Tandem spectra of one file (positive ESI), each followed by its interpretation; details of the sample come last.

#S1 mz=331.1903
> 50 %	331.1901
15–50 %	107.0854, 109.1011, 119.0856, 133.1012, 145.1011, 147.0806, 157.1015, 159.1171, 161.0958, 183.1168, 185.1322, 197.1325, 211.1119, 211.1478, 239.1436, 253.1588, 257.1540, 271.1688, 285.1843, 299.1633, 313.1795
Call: Composition C20H27O4+; not identified further. (p = 1.00). Observed at 552 s.
Peak assignments: 107.0854: C8H11+; 109.1011: C8H13+; 119.0856: C9H11+; 147.0806: C10H11O+; 157.1015: C12H13+; 159.1171: C12H15+; 161.0958: C11H13O+; 183.1168: C14H15+; 185.1322: C14H17+; 197.1325: C15H17+; 211.1119: C15H15O+; 211.1478: C16H19+; 239.1436: C17H19O+ (C3H8O3 lost); 253.1588: C18H21O+ (C2H6O3 lost); 257.1540: C17H21O2+ (C3H6O2 lost); 271.1688: C18H23O2+ (C2H4O2 lost); 285.1843: C19H25O2+ (CH2O2 lost); 299.1633: C19H23O3+ (CH4O lost); 313.1795: C20H25O3+ (H2O lost); 331.1901: precursor

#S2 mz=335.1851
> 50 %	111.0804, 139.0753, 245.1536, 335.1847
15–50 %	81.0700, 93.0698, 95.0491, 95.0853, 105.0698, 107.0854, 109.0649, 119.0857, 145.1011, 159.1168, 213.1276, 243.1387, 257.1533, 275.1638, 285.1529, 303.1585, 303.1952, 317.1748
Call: Composition C19H27O5+; not identified further. (p = 0.99). Observed at 553 s.
Peak assignments: 81.0700: C6H9+; 93.0698: C7H9+; 95.0491: C6H7O+; 95.0853: C7H11+; 105.0698: C8H9+; 107.0854: C8H11+; 109.0649: C7H9O+; 111.0804: C7H11O+; 119.0857: C9H11+; 139.0753: C8H11O2+; 159.1168: C12H15+; 213.1276: C15H17O+; 243.1387: C16H19O2+ (C3H8O3 lost); 245.1536: C16H21O2+ (C3H6O3 lost); 257.1533: C17H21O2+ (C2H6O3 lost); 275.1638: C17H23O3+ (C2H4O2 lost); 303.1585: C18H23O4+ (CH4O lost); 317.1748: C19H25O4+ (H2O lost); 335.1847: precursor

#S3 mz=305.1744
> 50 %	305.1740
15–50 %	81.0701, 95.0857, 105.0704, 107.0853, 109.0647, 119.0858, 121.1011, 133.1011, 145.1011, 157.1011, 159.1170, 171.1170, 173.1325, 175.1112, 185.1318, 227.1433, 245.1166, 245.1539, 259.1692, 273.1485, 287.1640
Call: Composition C18H25O4+; not identified further. (p = 1.00). Observed at 552 s.
Peak assignments: 81.0701: C6H9+; 95.0857: C7H11+; 105.0704: C8H9+; 107.0853: C8H11+; 109.0647: C7H9O+; 119.0858: C9H11+; 157.1011: C12H13+; 159.1170: C12H15+; 171.1170: C13H15+; 173.1325: C13H17+; 175.1112: C12H15O+; 185.1318: C14H17+; 227.1433: C16H19O+ (C2H6O3 lost); 245.1166: C15H17O3+ (C3H8O lost); 245.1539: C16H21O2+ (C2H4O2 lost); 259.1692: C17H23O2+ (CH2O2 lost); 273.1485: C17H21O3+ (CH4O lost); 287.1640: C18H23O3+ (H2O lost); 305.1740: precursor

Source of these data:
Source given for the study: environmental samples
Instrument: Q Exactive
Study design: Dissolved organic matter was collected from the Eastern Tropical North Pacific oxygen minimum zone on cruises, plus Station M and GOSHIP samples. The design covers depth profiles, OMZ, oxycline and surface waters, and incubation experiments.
Extract: solid phase extraction (PPL), methanol
Method: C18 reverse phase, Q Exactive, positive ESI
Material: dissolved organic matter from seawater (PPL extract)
Title: Lab ETNP 2017 and 2018
